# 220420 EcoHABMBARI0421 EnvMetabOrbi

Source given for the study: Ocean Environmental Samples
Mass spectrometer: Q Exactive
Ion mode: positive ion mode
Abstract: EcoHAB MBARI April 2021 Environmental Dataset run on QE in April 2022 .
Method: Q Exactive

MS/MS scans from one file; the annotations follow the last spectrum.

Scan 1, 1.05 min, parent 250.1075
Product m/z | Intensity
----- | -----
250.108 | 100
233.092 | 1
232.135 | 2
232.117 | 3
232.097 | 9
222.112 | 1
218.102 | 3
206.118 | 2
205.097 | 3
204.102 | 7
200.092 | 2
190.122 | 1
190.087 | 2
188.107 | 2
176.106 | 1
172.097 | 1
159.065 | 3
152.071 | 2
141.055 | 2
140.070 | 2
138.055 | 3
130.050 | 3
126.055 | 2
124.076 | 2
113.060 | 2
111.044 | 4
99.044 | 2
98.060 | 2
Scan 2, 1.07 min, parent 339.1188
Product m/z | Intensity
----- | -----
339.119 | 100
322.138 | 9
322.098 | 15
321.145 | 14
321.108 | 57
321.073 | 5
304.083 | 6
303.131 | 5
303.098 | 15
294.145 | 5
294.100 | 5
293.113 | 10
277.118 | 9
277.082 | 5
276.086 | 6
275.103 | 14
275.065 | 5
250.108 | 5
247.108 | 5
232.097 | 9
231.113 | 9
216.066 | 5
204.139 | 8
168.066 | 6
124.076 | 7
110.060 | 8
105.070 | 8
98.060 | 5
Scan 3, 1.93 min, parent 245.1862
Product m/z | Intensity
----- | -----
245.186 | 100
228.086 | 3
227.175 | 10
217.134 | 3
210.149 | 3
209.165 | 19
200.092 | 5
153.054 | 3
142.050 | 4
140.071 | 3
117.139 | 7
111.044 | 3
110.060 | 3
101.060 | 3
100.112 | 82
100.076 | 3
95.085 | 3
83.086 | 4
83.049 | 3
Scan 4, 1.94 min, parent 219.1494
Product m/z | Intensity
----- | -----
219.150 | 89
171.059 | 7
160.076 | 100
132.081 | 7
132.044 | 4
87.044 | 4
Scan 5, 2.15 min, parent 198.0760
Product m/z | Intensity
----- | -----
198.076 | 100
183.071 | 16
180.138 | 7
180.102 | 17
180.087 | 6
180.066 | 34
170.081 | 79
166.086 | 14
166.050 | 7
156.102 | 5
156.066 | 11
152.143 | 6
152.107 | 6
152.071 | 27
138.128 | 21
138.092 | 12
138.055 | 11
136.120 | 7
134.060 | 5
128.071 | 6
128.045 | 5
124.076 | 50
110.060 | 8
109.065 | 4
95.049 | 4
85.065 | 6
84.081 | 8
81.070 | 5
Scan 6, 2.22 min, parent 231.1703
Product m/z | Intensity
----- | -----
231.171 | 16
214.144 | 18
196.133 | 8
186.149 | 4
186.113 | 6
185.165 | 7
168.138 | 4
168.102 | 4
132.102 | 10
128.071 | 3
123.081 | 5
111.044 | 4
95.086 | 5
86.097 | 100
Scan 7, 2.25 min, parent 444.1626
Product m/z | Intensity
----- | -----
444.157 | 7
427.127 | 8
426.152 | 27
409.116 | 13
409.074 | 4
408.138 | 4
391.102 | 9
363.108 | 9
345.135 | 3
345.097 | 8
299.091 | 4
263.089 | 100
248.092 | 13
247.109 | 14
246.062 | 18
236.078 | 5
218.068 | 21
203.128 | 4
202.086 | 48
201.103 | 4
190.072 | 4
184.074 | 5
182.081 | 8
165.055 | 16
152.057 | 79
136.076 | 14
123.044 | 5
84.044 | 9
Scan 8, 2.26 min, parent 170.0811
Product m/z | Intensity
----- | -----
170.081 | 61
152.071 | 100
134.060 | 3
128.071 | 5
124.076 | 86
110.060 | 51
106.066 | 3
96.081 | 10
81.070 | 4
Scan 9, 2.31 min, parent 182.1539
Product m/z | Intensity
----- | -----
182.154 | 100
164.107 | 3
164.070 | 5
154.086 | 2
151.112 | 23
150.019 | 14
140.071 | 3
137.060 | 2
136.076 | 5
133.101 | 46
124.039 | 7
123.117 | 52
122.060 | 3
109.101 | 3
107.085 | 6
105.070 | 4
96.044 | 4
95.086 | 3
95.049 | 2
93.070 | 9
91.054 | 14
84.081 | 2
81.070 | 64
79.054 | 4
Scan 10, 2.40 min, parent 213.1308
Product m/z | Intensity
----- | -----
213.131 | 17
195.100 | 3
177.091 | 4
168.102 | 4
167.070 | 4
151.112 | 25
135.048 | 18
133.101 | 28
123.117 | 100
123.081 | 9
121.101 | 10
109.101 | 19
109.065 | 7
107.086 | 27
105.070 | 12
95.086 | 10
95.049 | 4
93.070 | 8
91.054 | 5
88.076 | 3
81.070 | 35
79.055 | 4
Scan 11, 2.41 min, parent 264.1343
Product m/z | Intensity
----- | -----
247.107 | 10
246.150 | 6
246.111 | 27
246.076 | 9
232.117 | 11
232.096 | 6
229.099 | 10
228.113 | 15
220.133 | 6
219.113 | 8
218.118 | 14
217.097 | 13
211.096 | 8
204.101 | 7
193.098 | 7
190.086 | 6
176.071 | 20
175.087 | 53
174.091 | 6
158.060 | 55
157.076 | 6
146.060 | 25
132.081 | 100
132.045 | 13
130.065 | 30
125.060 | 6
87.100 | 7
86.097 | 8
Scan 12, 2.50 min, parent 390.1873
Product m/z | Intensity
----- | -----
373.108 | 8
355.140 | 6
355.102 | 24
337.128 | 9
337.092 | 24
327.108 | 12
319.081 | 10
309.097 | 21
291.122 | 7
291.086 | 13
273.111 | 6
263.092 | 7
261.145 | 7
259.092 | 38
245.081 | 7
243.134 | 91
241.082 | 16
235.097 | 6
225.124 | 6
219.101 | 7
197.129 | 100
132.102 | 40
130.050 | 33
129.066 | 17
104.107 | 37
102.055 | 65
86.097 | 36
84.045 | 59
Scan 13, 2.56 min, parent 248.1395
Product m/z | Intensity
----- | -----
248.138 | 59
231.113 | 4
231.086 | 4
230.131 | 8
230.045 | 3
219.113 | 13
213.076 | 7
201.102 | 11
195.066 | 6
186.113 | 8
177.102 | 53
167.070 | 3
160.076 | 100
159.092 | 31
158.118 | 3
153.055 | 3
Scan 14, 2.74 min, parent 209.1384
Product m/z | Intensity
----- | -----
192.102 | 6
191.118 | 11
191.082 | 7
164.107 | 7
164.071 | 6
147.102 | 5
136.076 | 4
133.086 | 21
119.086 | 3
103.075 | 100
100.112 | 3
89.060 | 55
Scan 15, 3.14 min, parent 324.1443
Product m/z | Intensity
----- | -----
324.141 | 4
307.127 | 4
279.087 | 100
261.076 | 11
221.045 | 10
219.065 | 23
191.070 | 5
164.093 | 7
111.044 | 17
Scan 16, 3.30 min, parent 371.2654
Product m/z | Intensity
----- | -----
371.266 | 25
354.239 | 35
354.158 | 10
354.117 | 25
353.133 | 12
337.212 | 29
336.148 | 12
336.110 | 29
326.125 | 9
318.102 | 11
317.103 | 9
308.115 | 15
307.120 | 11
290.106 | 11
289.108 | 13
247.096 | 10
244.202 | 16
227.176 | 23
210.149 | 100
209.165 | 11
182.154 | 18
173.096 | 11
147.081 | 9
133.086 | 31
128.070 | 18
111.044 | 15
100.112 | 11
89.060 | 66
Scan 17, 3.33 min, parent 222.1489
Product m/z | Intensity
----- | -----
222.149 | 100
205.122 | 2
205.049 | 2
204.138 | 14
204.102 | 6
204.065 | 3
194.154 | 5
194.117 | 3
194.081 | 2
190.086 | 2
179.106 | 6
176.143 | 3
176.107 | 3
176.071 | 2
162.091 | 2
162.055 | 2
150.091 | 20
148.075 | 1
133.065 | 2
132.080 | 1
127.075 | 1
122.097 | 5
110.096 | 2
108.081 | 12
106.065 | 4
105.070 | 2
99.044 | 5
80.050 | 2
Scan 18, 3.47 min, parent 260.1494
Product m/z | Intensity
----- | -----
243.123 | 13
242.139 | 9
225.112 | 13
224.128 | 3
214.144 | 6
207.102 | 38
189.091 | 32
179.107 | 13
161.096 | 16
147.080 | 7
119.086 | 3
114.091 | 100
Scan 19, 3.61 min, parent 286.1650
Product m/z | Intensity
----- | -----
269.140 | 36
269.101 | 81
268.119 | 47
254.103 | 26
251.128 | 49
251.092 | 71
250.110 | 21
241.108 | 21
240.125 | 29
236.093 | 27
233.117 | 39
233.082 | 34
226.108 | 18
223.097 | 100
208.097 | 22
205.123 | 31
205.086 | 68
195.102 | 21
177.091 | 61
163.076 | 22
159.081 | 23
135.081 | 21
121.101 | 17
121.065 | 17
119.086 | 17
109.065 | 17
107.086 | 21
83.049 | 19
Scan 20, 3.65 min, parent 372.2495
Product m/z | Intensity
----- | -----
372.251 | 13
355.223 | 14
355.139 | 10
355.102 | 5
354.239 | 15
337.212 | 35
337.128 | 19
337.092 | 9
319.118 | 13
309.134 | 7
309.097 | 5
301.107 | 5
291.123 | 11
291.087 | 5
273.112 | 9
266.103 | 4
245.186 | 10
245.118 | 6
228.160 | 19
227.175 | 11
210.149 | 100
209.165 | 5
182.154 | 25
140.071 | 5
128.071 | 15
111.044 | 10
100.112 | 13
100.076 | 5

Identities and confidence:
1 (250.1075): Ion formula C13H16NO4+; adduct and structure open.
Fragment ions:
  250.108: precursor
  232.097: C13H14NO3+
  222.112: C12H16NO3+
  206.118: C12H16NO2+
  204.102: C12H14NO2+
  200.092: C9H14NO4+
  190.087: C11H12NO2+
  188.107: C12H14NO+
  159.065: C7H11O4+
  152.071: C8H10NO2+
  141.055: C7H9O3+
  140.070: C7H10NO2+
  138.055: C7H8NO2+
  130.050: C5H8NO3+
  126.055: C6H8NO2+
  124.076: C7H10NO+
  113.060: C6H9O2+
  111.044: C6H7O2+
  99.044: C5H7O2+
  98.060: C5H8NO+
2 (339.1188): Likely formula C15H18N2O7 ([M+H]+, ion C15H19N2O7+).
Fragment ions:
  339.119: precursor
  321.108: C15H17N2O6+
  304.083: C15H14NO6+
  303.098: C15H15N2O5+
  293.113: C14H17N2O5+
  277.118: C14H17N2O4+
  277.082: C13H13N2O5+
  276.086: C14H14NO5+
  275.103: C14H15N2O4+
  250.108: C13H16NO4+
  247.108: C13H15N2O3+
  232.097: C13H14NO3+
  231.113: C13H15N2O2+
  216.066: C12H10NO3+
  204.139: C13H18NO+
  168.066: C8H10NO3+
  124.076: C7H10NO+
  110.060: C6H8NO+
  105.070: C8H9+
  98.060: C5H8NO+
3 (245.1862): Likely formula C12H24N2O3 ([M+H]+, ion C12H25N2O3+).
Chance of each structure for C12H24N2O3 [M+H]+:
  6-(6-aminohexylamino)-6-oxohexanoic acid, NCCCCCCNC(=O)CCCCC(=O)O (in silico) (0.22)
  other (0.78)
Fragment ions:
  245.186: precursor
  227.175: C12H23N2O2+
  209.165: C12H21N2O+
  117.139: C6H17N2+
  111.044: C6H7O2+
  100.112: C6H14N+
  100.076: C5H10NO+
  83.086: C6H11+
4 (219.1494): Ion formula C13H19N2O+; adduct and structure open.
Chance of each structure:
  Cinobufotenine, C[N+](C)(C)CCc1c[nH]c2ccc(O)cc12 as [M]+ (0.18)
  N-despropyl ropinirole, CCCNCCc1cccc2c1CC(=O)N2 as [M+H]+ (0.03)
  other (0.79)
Fragment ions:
  219.150: precursor
  160.076: C10H10NO+
  132.081: C9H10N+
5 (198.0760): Ion formula C9H12NO4+; adduct and structure open.
Fragment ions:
  198.076: precursor
  180.066: C9H10NO3+
  170.081: C8H12NO3+
  166.050: C8H8NO3+
  156.066: C7H10NO3+
  152.071: C8H10NO2+
  138.055: C7H8NO2+
  134.060: C8H8NO+
  128.071: C6H10NO2+
  124.076: C7H10NO+
  110.060: C6H8NO+
  109.065: C7H9O+
  95.049: C6H7O+
  85.065: C5H9O+
  84.081: C5H10N+
  81.070: C6H9+
6 (231.1703): Likely formula C11H22N2O3 ([M+H]+, ion C11H23N2O3+).
Fragment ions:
  231.171: precursor
  214.144: C11H20NO3+
  196.133: C11H18NO2+
  186.149: C10H20NO2+
  186.113: C9H16NO3+
  185.165: C10H21N2O+
  132.102: C6H14NO2+
  123.081: C8H11O+
  111.044: C6H7O2+
  95.086: C7H11+
  86.097: C5H12N+
7 (444.1626): Likely formula C19H21N7O6 ([M+H]+, ion C19H22N7O6+).
Fragment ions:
  426.152: C19H20N7O5+
  263.089: C10H11N6O3+
  248.092: C13H14NO4+
  247.109: C13H15N2O3+
  246.062: C10H8N5O3+
  236.078: C9H10N5O3+
  218.068: C9H8N5O2+
  202.086: C12H12NO2+
  182.081: C9H12NO3+
  165.055: C9H9O3+
  152.057: C5H6N5O+
  136.076: C8H10NO+
  123.044: C7H7O2+
  84.044: C4H6NO+
8 (170.0811): Ion formula C8H12NO3+; adduct and structure open.
Fragment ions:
  170.081: precursor
  152.071: C8H10NO2+
  128.071: C6H10NO2+
  124.076: C7H10NO+
  110.060: C6H8NO+
  96.081: C6H10N+
  81.070: C6H9+
9 (182.1539): Ion formula C11H20NO+; adduct and structure open.
Fragment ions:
  182.154: precursor
  151.112: C10H15O+
  133.101: C10H13+
  123.117: C9H15+
  107.085: C8H11+
  105.070: C8H9+
  96.044: C5H6NO+
  95.086: C7H11+
  93.070: C7H9+
  91.054: C7H7+
  81.070: C6H9+
  79.054: C6H7+
10 (213.1308): Ion formula C12H21OS+; adduct and structure open.
Chance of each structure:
  S-ethyl (2E)-3,7-dimethylocta-2,6-dienethioate, CCSC(=O)C=C(C)CCC=C(C)C as [M+H]+ (0.08)
  C[S+](C)C1C(=O)C2(C)CCC1C2(C)C as [M]+ (in silico) (0.03)
  other (0.89)
Fragment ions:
  213.131: precursor
  151.112: C10H15O+
  133.101: C10H13+
  123.117: C9H15+
  123.081: C8H11O+
  121.101: C9H13+
  109.101: C8H13+
  109.065: C7H9O+
  107.086: C8H11+
  105.070: C8H9+
  95.086: C7H11+
  93.070: C7H9+
  91.054: C7H7+
  81.070: C6H9+
  79.055: C6H7+
11 (264.1343): Not annotated.
12 (390.1873): Likely formula C16H27N3O8 ([M+H]+, ion C16H28N3O8+).
Fragment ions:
  263.092: C14H15O5+
  261.145: C11H21N2O5+
  259.092: C10H15N2O6+
  245.081: C14H13O4+
  243.134: C11H19N2O4+
  241.082: C10H13N2O5+
  235.097: C13H15O4+
  225.124: C11H17N2O3+
  197.129: C10H17N2O2+
  132.102: C6H14NO2+
  130.050: C5H8NO3+
  129.066: C5H9N2O2+
  104.107: C5H14NO+
  102.055: C4H8NO2+
  86.097: C5H12N+
  84.045: C4H6NO+
13 (248.1395): Not annotated.
14 (209.1384): Likely formula C9H20O5 ([M+H]+, ion C9H21O5+).
Chance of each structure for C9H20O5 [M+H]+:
  COCCOCCOCCOCCO (0.44)
  other (0.56)
Fragment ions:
  147.102: C7H15O3+
  133.086: C6H13O3+
  103.075: C5H11O2+
  89.060: C4H9O2+
15 (324.1443): Tentative composition C16H22NO6+.
Fragment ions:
  324.141: precursor
  279.087: C14H15O6+
  261.076: C14H13O5+
  221.045: C11H9O5+
  219.065: C12H11O4+
  191.070: C11H11O3+
  111.044: C6H7O2+
16 (371.2654): Likely formula C18H34N4O4 ([M+H]+, ion C18H35N4O4+).
Chance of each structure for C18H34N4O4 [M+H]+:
  N'-[6-[(6-amino-6-oxohexanoyl)amino]hexyl]hexanediamide, NC(=O)CCCCC(=O)NCCCCCCNC(=O)CCCCC(N)=O (0.49)
  other (0.51)
Fragment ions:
  371.266: precursor
  354.239: C18H32N3O4+
  244.202: C12H26N3O2+
  227.176: C12H23N2O2+
  210.149: C12H20NO2+
  209.165: C12H21N2O+
  182.154: C11H20NO+
  173.096: C12H13O+
  147.081: C10H11O+
  128.070: C6H10NO2+
  111.044: C6H7O2+
  100.112: C6H14N+
17 (222.1489): Ion formula C13H20NO2+; adduct and structure open.
Fragment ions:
  222.149: precursor
  205.122: C13H17O2+
  204.138: C13H18NO+
  194.154: C12H20NO+
  194.117: C11H16NO2+
  179.106: C11H15O2+
  176.143: C12H18N+
  176.107: C11H14NO+
  162.091: C10H12NO+
  150.091: C9H12NO+
  148.075: C9H10NO+
  133.065: C9H9O+
  132.080: C9H10N+
  127.075: C7H11O2+
  122.097: C8H12N+
  110.096: C7H12N+
  108.081: C7H10N+
  106.065: C7H8N+
  105.070: C8H9+
  99.044: C5H7O2+
  80.050: C5H6N+
18 (260.1494): Ion formula C12H22NO5+; adduct and structure open.
Fragment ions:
  243.123: C12H19O5+
  242.139: C12H20NO4+
  225.112: C12H17O4+
  214.144: C11H20NO3+
  207.102: C12H15O3+
  189.091: C12H13O2+
  179.107: C11H15O2+
  161.096: C11H13O+
  147.080: C10H11O+
  114.091: C6H12NO+
19 (286.1650): Ion formula C14H24NO5+; adduct and structure open.
Fragment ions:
  251.128: C14H19O4+
  233.117: C14H17O3+
  226.108: C11H16NO4+
  223.097: C12H15O4+
  208.097: C11H14NO3+
  205.123: C13H17O2+
  205.086: C12H13O3+
  195.102: C11H15O3+
  177.091: C11H13O2+
  159.081: C11H11O+
  135.081: C9H11O+
  121.101: C9H13+
  121.065: C8H9O+
  119.086: C9H11+
  109.065: C7H9O+
  107.086: C8H11+
  83.049: C5H7O+
20 (372.2495): Likely formula C18H33N3O5 ([M+H]+, ion C18H34N3O5+).
Fragment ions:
  372.251: precursor
  355.223: C18H31N2O5+
  354.239: C18H32N3O4+
  337.212: C18H29N2O4+
  245.186: C12H25N2O3+
  228.160: C12H22NO3+
  227.175: C12H23N2O2+
  210.149: C12H20NO2+
  209.165: C12H21N2O+
  182.154: C11H20NO+
  140.071: C7H10NO2+
  128.071: C6H10NO2+
  111.044: C6H7O2+
  100.112: C6H14N+
  100.076: C5H10NO+
